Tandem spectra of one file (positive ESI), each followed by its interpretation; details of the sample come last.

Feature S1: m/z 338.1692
338.1686 [100] <C14H25N3NaO5+ precursor>, 308.1576 [30] <C13H23N3NaO4+>, 251.1370 [2] <C11H20N2NaO3+>, 225.0848 [31] <C8H14N2NaO4+>, 207.0742 [8] <C8H12N2NaO3+>, 195.0742 [20] <C7H12N2NaO3+>, 182.0817 [1] <C9H12NO3+>, 177.0637 [2] <C7H10N2NaO2+>, 154.0836 [3] <C6H13NNaO2+>, 136.0757 [4] <C8H10NO+>, 130.0654 [8] <C9H8N+>, 129.1023 [3] <C6H13N2O+>, 128.0320 [10] <C3H7NNaO3+>, 120.0808 [1] <C8H10N+>
-> Ion C14H25N3NaO5+, likely [M+Na]+ of C14H25N3O5; structure open. RT = 1.2 min

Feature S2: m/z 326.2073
326.2073 [10] <C16H28N3O4+ precursor>, 213.1235 [100] <C10H17N2O3+>, 211.1443 [41] <C11H19N2O2+>, 183.1493 [43] <C10H19N2O+>, 167.1547 [1], 126.0550 [4] <C6H8NO2+>, 116.0706 [21] <C5H10NO2+>, 98.0601 [7] <C5H8NO+>, 86.0965 [19] <C5H12N+>
-> Ion C16H28N3O4+, likely [M+H]+ of C16H27N3O4; structure open. RT = 1.3 min.
Possible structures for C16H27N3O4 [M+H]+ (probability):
- Ile-Pro-Pro, CCC(C)C(N)C(=O)N1CCCC1C(=O)N1CCCC1C(=O)O (47%)
- Leu-Pro-Pro, CC(C)CC(N)C(=O)N1CCCC1C(=O)N1CCCC1C(=O)O (32%)
- something else (21%)

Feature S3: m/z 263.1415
263.1402 [16] <C11H23N2O3S+ precursor>, 217.1368 [2], 215.1393 [1], 169.1337 [4] <C9H17N2O+>, 150.0585 [22] <C5H12NO2S+>, 133.0319 [4] <C5H9O2S+>, 130.0501 [1], 104.0529 [5] <C4H10NS+>, 86.0966 [100] <C5H12N+>
-> Composition C11H23N2O3S+; not identified further. Possibly formed in the source. RT = 1.3 min

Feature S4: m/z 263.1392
263.1390 [100] <C14H19N2O3+ precursor>, 217.1343 [4] <C13H17N2O+>, 215.1396 [1], 183.1100 [1], 169.1334 [2], 166.0861 [7] <C9H12NO2+>, 156.0765 [1], 150.0584 [11], 142.0532 [1], 133.0312 [2], 120.0808 [4] <C8H10N+>, 116.0711 [1], 104.0523 [2], 86.0965 [52] <C5H12N+>
-> Best ion formula, uncertain: C14H19N2O3+. Possibly formed in the source. RT = 1.3 min

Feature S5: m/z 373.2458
355.1863 [8], 307.1649 [10], 260.1606 [11] <C11H22N3O4+>, 230.1394 [9] <C11H20NO4+>, 229.1549 [9] <C11H21N2O3+>, 213.1598 [6] <C11H21N2O2+>, 185.1650 [22] <C10H21N2O+>, 161.0923 [100] <C6H13N2O3+>, 147.0764 [4] <C5H11N2O3+>, 144.0657 [80] <C6H10NO3+>, 116.0707 [10] <C5H10NO2+>, 101.0710 [5] <C4H9N2O+>, 86.0966 [42] <C5H12N+>, 84.0446 [16] <C4H6NO+>
-> Ion C17H33N4O5+, likely [M+H]+ of C17H32N4O5; structure open. RT = 1.3 min

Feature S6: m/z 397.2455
353.1800 [14] <C16H25N4O5+>, 296.1585 [3], 284.1601 [3], 213.1236 [100] <C10H17N2O3+>, 211.1437 [4], 187.1083 [5] <C8H15N2O3+>, 185.1289 [3], 183.1489 [3], 157.1338 [8] <C8H17N2O+>, 116.0707 [16] <C5H10NO2+>, 110.0716 [1], 86.0965 [9] <C5H12N+>
-> Ion C19H33N4O5+, likely [M+H]+ of C19H32N4O5; structure open. RT = 1.4 min.
Possible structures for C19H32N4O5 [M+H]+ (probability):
- CCC(C)C(N)C(=O)NC(C)C(=O)N1CCCC1C(=O)N1CCCC1C(=O)O (in silico) (6%)
- CC(C)CC(N)C(=O)NC(C)C(=O)N1CCCC1C(=O)N1CCCC1C(=O)O (in silico) (6%)
- something else (88%)

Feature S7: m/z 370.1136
232.0600 [1], 208.0606 [40] <C10H10NO4+>, 204.0657 [4] <C11H10NO3+>, 190.0500 [33] <C10H8NO3+>, 162.0551 [100] <C9H8NO2+>, 145.0496 [2], 127.0390 [4], 109.0286 [1], 97.0285 [4], 85.0285 [12] <C4H5O2+>, 81.0337 [1]
-> Ion C16H20NO9+, likely [M+H]+ of C16H19NO9; structure open. RT = 1.4 min.
Possible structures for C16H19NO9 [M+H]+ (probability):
- 7-hydroxy-2-oxindole-3-acetic acid beta-glucoside, O=C(O)CC1C(=O)Nc2c(OC3OC(CO)C(O)C(O)C3O)cccc21 (15%)
- something else (85%)

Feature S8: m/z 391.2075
391.2058 [9] <C17H31N2O8+ precursor>, 373.1971 [20] <C17H29N2O7+>, 355.1866 [85] <C17H27N2O6+>, 337.1756 [9] <C17H25N2O5+>, 307.1646 [100] <C16H23N2O4+>, 244.1292 [8], 230.1388 [60] <C11H20NO4+>, 229.1548 [19] <C11H21N2O3+>, 212.1283 [12] <C11H18NO3+>, 210.1127 [7] <C11H16NO3+>, 170.0813 [8] <C8H12NO3+>, 164.1071 [21] <C10H14NO+>, 116.0706 [25] <C5H10NO2+>, 86.0965 [8] <C5H12N+>
-> Ion C17H31N2O8+, likely [M+H]+ of C17H30N2O8; structure open. RT = 1.4 min.
Possible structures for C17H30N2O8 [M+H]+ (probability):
- CC(C)CC(NCC(=O)C(O)C(O)C(O)CO)C(=O)N1CCCC1C(=O)O (in silico) (15%)
- something else (85%)

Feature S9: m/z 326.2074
326.2071 [13] <C16H28N3O4+ precursor>, 229.1548 [3], 227.1388 [1], 213.1235 [100] <C10H17N2O3+>, 211.1443 [44] <C11H19N2O2+>, 183.1493 [42] <C10H19N2O+>, 126.0550 [5] <C6H8NO2+>, 116.0706 [20] <C5H10NO2+>, 98.0601 [7] <C5H8NO+>, 86.0965 [19] <C5H12N+>
-> Ion C16H28N3O4+, likely [M+H]+ of C16H27N3O4; structure open. RT = 1.5 min.
Possible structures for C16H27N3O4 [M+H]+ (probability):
- Ile-Pro-Pro, CCC(C)C(N)C(=O)N1CCCC1C(=O)N1CCCC1C(=O)O (47%)
- Leu-Pro-Pro, CC(C)CC(N)C(=O)N1CCCC1C(=O)N1CCCC1C(=O)O (32%)
- something else (21%)

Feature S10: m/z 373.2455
307.1643 [2], 260.1604 [8] <C11H22N3O4+>, 229.1548 [17] <C11H21N2O3+>, 213.1600 [5] <C11H21N2O2+>, 185.1650 [25] <C10H21N2O+>, 161.0922 [100] <C6H13N2O3+>, 147.0764 [2], 144.0656 [86] <C6H10NO3+>, 143.1183 [1], 130.0500 [2], 116.0707 [6] <C5H10NO2+>, 101.0710 [5] <C4H9N2O+>, 86.0965 [36] <C5H12N+>, 84.0445 [17] <C4H6NO+>
-> Ion C17H33N4O5+, likely [M+H]+ of C17H32N4O5; structure open. RT = 1.5 min

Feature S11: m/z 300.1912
229.1546 [2], 185.1285 [11] <C9H17N2O2+>, 169.0972 [1], 157.1337 [42] <C8H17N2O+>, 141.1022 [2], 116.0706 [100] <C5H10NO2+>, 86.0965 [35] <C5H12N+>
-> Ion C14H26N3O4+, likely [M+H]+ of C14H25N3O4; structure open. RT = 1.5 min.
Possible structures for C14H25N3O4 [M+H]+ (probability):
- Ala-Ile-Pro, CCC(C)C(NC(=O)C(C)N)C(=O)N1CCCC1C(=O)O (11%)
- Ala-Leu-Pro, CC(C)CC(NC(=O)C(C)N)C(=O)N1CCCC1C(=O)O (9%)
- something else (80%)

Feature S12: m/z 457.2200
439.2069 [9] <C21H31N2O8+>, 421.1971 [29] <C21H29N2O7+>, 403.1866 [23] <C21H27N2O6+>, 373.1761 [100] <C20H25N2O5+>, 297.1440 [10] <C14H21N2O5+>, 295.1652 [15] <C15H23N2O4+>, 280.1177 [15] <C14H18NO5+>, 214.0864 [15] <C13H12NO2+>, 210.1126 [22] <C11H16NO3+>, 187.0755 [10] <C12H11O2+>, 138.0549 [9] <C7H8NO2+>, 136.0758 [51] <C8H10NO+>, 121.0649 [10] <C8H9O+>, 107.0492 [9] <C7H7O+>
-> Ion C21H33N2O9+, likely [M+H]+ of C21H32N2O9; structure open. Likely class: Carboxylic acids and derivatives. RT = 1.5 min

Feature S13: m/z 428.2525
428.2512 [14] <C19H34N5O6+ precursor>, 344.1691 [15] <C14H24N4O6+•>, 315.1660 [18] <C13H23N4O5+>, 229.1549 [100] <C11H21N2O3+>, 226.1187 [15] <C10H16N3O3+>, 200.1034 [14] <C8H14N3O3+>, 187.1079 [11] <C8H15N2O3+>, 183.1494 [10] <C10H19N2O+>, 182.0927 [15] <C8H12N3O2+>, 155.0816 [13] <C7H11N2O2+>, 154.0976 [20] <C7H12N3O+>, 101.0710 [19] <C4H9N2O+>, 86.0965 [14] <C5H12N+>, 84.0446 [10] <C4H6NO+>
-> Ion C19H34N5O6+, likely [M+H]+ of C19H33N5O6; structure open. RT = 1.5 min

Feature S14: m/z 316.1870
316.1851 [4] <C14H26N3O5+ precursor>, 229.1548 [8] <C11H21N2O3+>, 227.1765 [2], 201.1236 [10] <C9H17N2O3+>, 199.1805 [7] <C11H23N2O+>, 199.1443 [3], 185.0922 [7] <C8H13N2O3+>, 173.1286 [61] <C8H17N2O2+>, 171.1493 [8] <C9H19N2O+>, 157.0974 [8] <C7H13N2O2+>, 128.1072 [3], 116.0707 [100] <C5H10NO2+>, 87.0554 [5] <C3H7N2O+>, 86.0966 [28] <C5H12N+>
-> Composition C14H26N3O5+; not identified further. RT = 1.5 min

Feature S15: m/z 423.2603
423.2603 [20] <C21H35N4O5+ precursor>, 310.1755 [52] <C15H24N3O4+>, 308.1962 [6] <C16H26N3O3+>, 213.1234 [100] <C10H17N2O3+>, 211.1442 [47] <C11H19N2O2+>, 195.1128 [8] <C10H15N2O2+>, 183.1493 [51] <C10H19N2O+>, 167.1544 [1], 167.1180 [2], 126.0550 [17] <C6H8NO2+>, 116.0706 [15] <C5H10NO2+>, 98.0601 [13] <C5H8NO+>, 86.0965 [24] <C5H12N+>
-> Ion C21H35N4O5+, likely [M+H]+ of C21H34N4O5; structure open. RT = 1.5 min.
Possible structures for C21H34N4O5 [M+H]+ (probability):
- CC(C)CC(N)C(=O)N1CCCC1C(=O)N1CCCC1C(=O)N1CCCC1C(=O)O (in silico) (12%)
- CCC(C)C(N)C(=O)N1CCCC1C(=O)N1CCCC1C(=O)N1CCCC1C(=O)O (in silico) (9%)
- something else (79%)

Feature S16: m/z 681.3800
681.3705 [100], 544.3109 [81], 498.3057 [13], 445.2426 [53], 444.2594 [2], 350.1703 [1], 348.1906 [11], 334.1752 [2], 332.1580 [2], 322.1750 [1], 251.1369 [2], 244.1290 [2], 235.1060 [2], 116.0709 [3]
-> Unknown. RT = 1.6 min

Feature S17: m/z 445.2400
445.2425 [100] <C21H34N4NaO5+ precursor>, 417.2458 [1] <C20H34N4NaO4+>, 348.1899 [26], 332.1585 [2], 251.1365 [13], 235.1050 [5], 233.1261 [2], 230.1587 [4], 229.1549 [9], 138.0526 [10] <C5H9NNaO2+>, 116.0707 [2] <C5H10NO2+>, 110.0713 [2] <C5H8N3+>, 86.0965 [3] <C5H12N+>, 84.0444 [1] <C4H6NO+>
-> Ion C21H34N4NaO5+, likely [M+Na]+ of C21H34N4O5; structure open. Likely class: Polypeptides. RT = 1.6 min.
Possible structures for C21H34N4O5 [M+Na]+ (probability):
- CC(C)CC(N)C(=O)N1CCCC1C(=O)N1CCCC1C(=O)N1CCCC1C(=O)O (in silico) (9%)
- CCC(C)C(N)C(=O)N1CCCC1C(=O)N1CCCC1C(=O)N1CCCC1C(=O)O (in silico) (6%)
- something else (85%)

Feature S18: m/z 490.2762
406.2337 [60] <C21H32N3O5+>, 339.1918 [28] <C17H27N2O5+>, 329.2070 [22] <C16H29N2O5+>, 321.1809 [31], 311.1960 [72] <C16H27N2O4+>, 293.1854 [23] <C16H25N2O3+>, 291.1700 [88], 263.1754 [96] <C15H23N2O2+>, 248.1493 [24] <C11H22NO5+>, 230.1389 [100] <C11H20NO4+>, 216.1233 [29] <C10H18NO4+>, 212.1282 [20] <C11H18NO3+>, 198.1126 [59] <C10H16NO3+>, 116.0706 [33] <C5H10NO2+>
-> Ion C22H40N3O9+, likely [M+H]+ of C22H39N3O9; structure open. Likely class: Carboxylic acids and derivatives. RT = 1.6 min

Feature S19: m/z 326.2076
326.2071 [14] <C16H28N3O4+ precursor>, 280.1661 [1], 229.1550 [5] <C11H21N2O3+>, 213.1236 [100] <C10H17N2O3+>, 211.1444 [44] <C11H19N2O2+>, 183.1494 [42] <C10H19N2O+>, 126.0550 [5] <C6H8NO2+>, 116.0707 [19] <C5H10NO2+>, 98.0602 [7] <C5H8NO+>, 86.0966 [20] <C5H12N+>
-> Ion C16H28N3O4+, likely [M+H]+ of C16H27N3O4; structure open. RT = 1.6 min.
Possible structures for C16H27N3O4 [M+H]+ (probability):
- Ile-Pro-Pro, CCC(C)C(N)C(=O)N1CCCC1C(=O)N1CCCC1C(=O)O (47%)
- Leu-Pro-Pro, CC(C)CC(N)C(=O)N1CCCC1C(=O)N1CCCC1C(=O)O (32%)
- something else (21%)

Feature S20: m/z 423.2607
423.2607 [20] <C21H35N4O5+ precursor>, 310.1757 [53] <C15H24N3O4+>, 308.1964 [6] <C16H26N3O3+>, 213.1236 [100] <C10H17N2O3+>, 211.1444 [47] <C11H19N2O2+>, 195.1129 [9] <C10H15N2O2+>, 183.1494 [53] <C10H19N2O+>, 167.1544 [2], 167.1180 [2], 136.0755 [1], 126.0550 [17] <C6H8NO2+>, 116.0707 [15] <C5H10NO2+>, 98.0602 [13] <C5H8NO+>, 86.0966 [24] <C5H12N+>
-> Ion C21H35N4O5+, likely [M+H]+ of C21H34N4O5; structure open. Likely class: Polypeptides. RT = 1.6 min.
Possible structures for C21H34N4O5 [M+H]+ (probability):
- CC(C)CC(N)C(=O)N1CCCC1C(=O)N1CCCC1C(=O)N1CCCC1C(=O)O (in silico) (12%)
- CCC(C)C(N)C(=O)N1CCCC1C(=O)N1CCCC1C(=O)N1CCCC1C(=O)O (in silico) (9%)
- something else (79%)

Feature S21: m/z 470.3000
357.2139 [2], 244.1292 [100] <C10H18N3O4+>, 227.1762 [2], 227.1031 [7] <C10H15N2O4+>, 213.1242 [2], 199.1804 [5] <C11H23N2O+>, 147.0765 [31] <C5H11N2O3+>, 130.0500 [7] <C5H8NO3+>, 86.0966 [15] <C5H12N+>, 84.0445 [1]
-> Composition C22H40N5O6+; not identified further. Likely class: Polypeptides. RT = 1.7 min

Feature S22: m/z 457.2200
421.1981 [16] <C21H29N2O7+>, 403.1873 [15] <C21H27N2O6+>, 373.1764 [100] <C20H25N2O5+>, 337.1392 [10] <C16H21N2O6+>, 295.1650 [8] <C15H23N2O4+>, 280.1178 [6] <C14H18NO5+>, 214.0864 [16] <C13H12NO2+>, 210.1126 [22] <C11H16NO3+>, 187.0755 [11] <C12H11O2+>, 162.0914 [18] <C10H12NO+>, 136.0758 [28] <C8H10NO+>, 121.0649 [7] <C8H9O+>, 120.0808 [11] <C8H10N+>, 96.0444 [8] <C5H6NO+>
-> Ion C21H33N2O9+, likely [M+H]+ of C21H32N2O9; structure open. Likely class: Carboxylic acids and derivatives. RT = 1.7 min

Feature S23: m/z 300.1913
229.1546 [1], 185.1286 [11] <C9H17N2O2+>, 171.1127 [1], 157.1337 [40] <C8H17N2O+>, 143.1180 [6] <C7H15N2O+>, 130.0864 [28] <C6H12NO2+>, 116.0707 [100] <C5H10NO2+>, 86.0966 [34] <C5H12N+>
-> Ion C14H26N3O4+, likely [M+H]+ of C14H25N3O4; structure open. RT = 1.7 min.
Possible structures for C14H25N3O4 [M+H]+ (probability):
- Ala-Ile-Pro, CCC(C)C(NC(=O)C(C)N)C(=O)N1CCCC1C(=O)O (11%)
- Ala-Leu-Pro, CC(C)CC(NC(=O)C(C)N)C(=O)N1CCCC1C(=O)O (9%)
- something else (80%)

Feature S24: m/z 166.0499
166.0499 [100] <C8H8NO3+ precursor>, 151.0265 [3] <C7H5NO3+•>, 141.0546 [2], 138.0549 [3] <C7H8NO2+>, 123.0440 [12] <C7H7O2+>, 122.0600 [10] <C7H8NO+>, 120.0808 [2], 110.0601 [6] <C6H8NO+>, 95.0491 [11] <C6H7O+>
-> Level 3: C8H7NO3 | [M+H]+ | Coixol or isomer | COc1ccc2[nH]c(=O)oc2c1. RT = 1.8 min

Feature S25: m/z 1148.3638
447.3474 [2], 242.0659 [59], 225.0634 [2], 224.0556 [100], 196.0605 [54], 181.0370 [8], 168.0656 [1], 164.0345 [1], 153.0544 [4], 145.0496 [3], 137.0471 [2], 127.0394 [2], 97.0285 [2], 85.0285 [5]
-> No annotation. RT = 1.8 min

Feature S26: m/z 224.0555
224.0556 [100] <C10H10NO5+ precursor>, 196.0605 [62] <C9H10NO4+>, 181.0370 [15] <C8H7NO4+•>, 180.0292 [12] <C8H6NO4+>, 179.0578 [43] <C9H9NO3+•>, 166.0135 [18] <C7H4NO4+>, 164.0343 [11] <C8H6NO3+>, 153.0548 [8] <C8H9O3+>, 153.0421 [8] <C7H7NO3+•>, 137.0472 [35] <C7H7NO2+•>, 136.0394 [9] <C7H6NO2+>, 125.0598 [10] <C7H9O2+>, 123.0440 [11] <C7H7O2+>, 110.0362 [10] <C6H6O2+•>
-> Composition C10H10NO5+; not identified further. RT = 1.8 min

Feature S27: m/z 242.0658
224.0556 [100] <C10H10NO5+>, 196.0605 [92] <C9H10NO4+>, 181.0370 [43] <C8H7NO4+•>, 180.0292 [7] <C8H6NO4+>, 179.0577 [18] <C9H9NO3+•>, 166.0135 [13] <C7H4NO4+>, 164.0343 [7] <C8H6NO3+>, 153.0547 [19] <C8H9O3+>, 153.0420 [7], 137.0472 [41] <C7H7NO2+•>, 136.0393 [8] <C7H6NO2+>, 125.0597 [11] <C7H9O2+>, 123.0440 [10] <C7H7O2+>, 110.0363 [8]
-> Composition C10H12NO6+; not identified further. RT = 1.8 min

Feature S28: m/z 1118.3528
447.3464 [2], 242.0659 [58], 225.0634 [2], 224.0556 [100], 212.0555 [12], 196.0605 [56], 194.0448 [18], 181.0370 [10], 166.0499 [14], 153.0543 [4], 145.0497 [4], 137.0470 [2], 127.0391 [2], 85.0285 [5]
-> Unassigned. RT = 1.8 min

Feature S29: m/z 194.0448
194.0448 [100] <C9H8NO4+ precursor>, 166.0499 [68] <C8H8NO3+>, 165.0421 [3], 151.0264 [8] <C7H5NO3+•>, 149.0472 [17], 138.0549 [7] <C7H8NO2+>, 134.0235 [2] <C7H4NO2+>, 123.0440 [5] <C7H7O2+>, 122.0600 [7] <C7H8NO+>, 120.0444 [2], 110.0600 [56] <C6H8NO+>, 107.0366 [3], 95.0491 [21] <C6H7O+>, 95.0366 [5]
-> Level 3: related to the [M+H]+ ion of Coixol, COc1ccc2[nH]c(=O)oc2c1, with +CO (+27.9949 Da). 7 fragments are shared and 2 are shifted. Ion C9H8NO4+, neutral C9H7NO4. The link is tentative. Co-elutes with S28, which gives this ion as a fragment: possibly formed in the source. RT = 1.8 min

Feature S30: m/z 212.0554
194.0448 [73] <C9H8NO4+>, 166.0499 [100] <C8H8NO3+>, 165.0420 [1], 151.0264 [7], 149.0472 [6], 141.0546 [2], 138.0549 [13] <C7H8NO2+>, 134.0234 [1], 123.0440 [13] <C7H7O2+>, 122.0600 [12] <C7H8NO+>, 110.0601 [35] <C6H8NO+>, 107.0366 [2], 95.0491 [21] <C6H7O+>, 95.0366 [3]
-> Composition C9H10NO5+; not identified further. Likely class: Benzoxazines. RT = 1.8 min

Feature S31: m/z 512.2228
494.2134 [15] <C23H32N3O9+>, 476.2023 [22] <C23H30N3O8+>, 458.1921 [24] <C23H28N3O7+>, 428.1817 [100] <C22H26N3O6+>, 293.1128 [10] <C14H17N2O5+>, 265.1180 [24] <C13H17N2O4+>, 263.1389 [44] <C14H19N2O3+>, 263.1028 [22] <C13H15N2O4+>, 235.1078 [53] <C12H15N2O3+>, 217.0975 [11] <C12H13N2O2+>, 204.0869 [16] <C8H14NO5+>, 185.0922 [10] <C8H13N2O3+>, 166.0862 [10] <C9H12NO2+>, 157.0973 [11] <C7H13N2O2+>
-> Ion C23H34N3O10+, likely [M+H]+ of C23H33N3O10; structure open. Likely class: Carboxylic acids and derivatives. RT = 1.8 min.
Possible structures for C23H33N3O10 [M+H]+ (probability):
- O=C(O)C(Cc1ccccc1)NC(=O)C1CCCN1C(=O)C(CO)NCC(=O)C(O)C(O)C(O)CO (in silico) (21%)
- something else (79%)

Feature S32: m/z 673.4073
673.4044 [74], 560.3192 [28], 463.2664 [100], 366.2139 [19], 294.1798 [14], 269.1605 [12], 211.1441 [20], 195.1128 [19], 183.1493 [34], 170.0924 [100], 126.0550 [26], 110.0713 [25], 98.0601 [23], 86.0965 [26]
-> No annotation. RT = 1.8 min

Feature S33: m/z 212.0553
194.0447 [74] <C9H8NO4+>, 166.0499 [100] <C8H8NO3+>, 165.0420 [1], 151.0264 [7], 149.0471 [5], 141.0545 [2], 138.0549 [13] <C7H8NO2+>, 134.0235 [1], 123.0440 [13] <C7H7O2+>, 122.0600 [12] <C7H8NO+>, 110.0600 [35] <C6H8NO+>, 107.0364 [2], 95.0491 [21] <C6H7O+>, 95.0366 [3]
-> Composition C9H10NO5+; not identified further. RT = 2.0 min

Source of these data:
Organism or sample type: Zea mays
MS platform: Q-Exactive
Preparation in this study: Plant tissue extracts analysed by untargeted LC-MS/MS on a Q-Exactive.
Treatment: uninoculated control
Material: seed
Time: time point T2
Title: Corn Time Laps II
Accession: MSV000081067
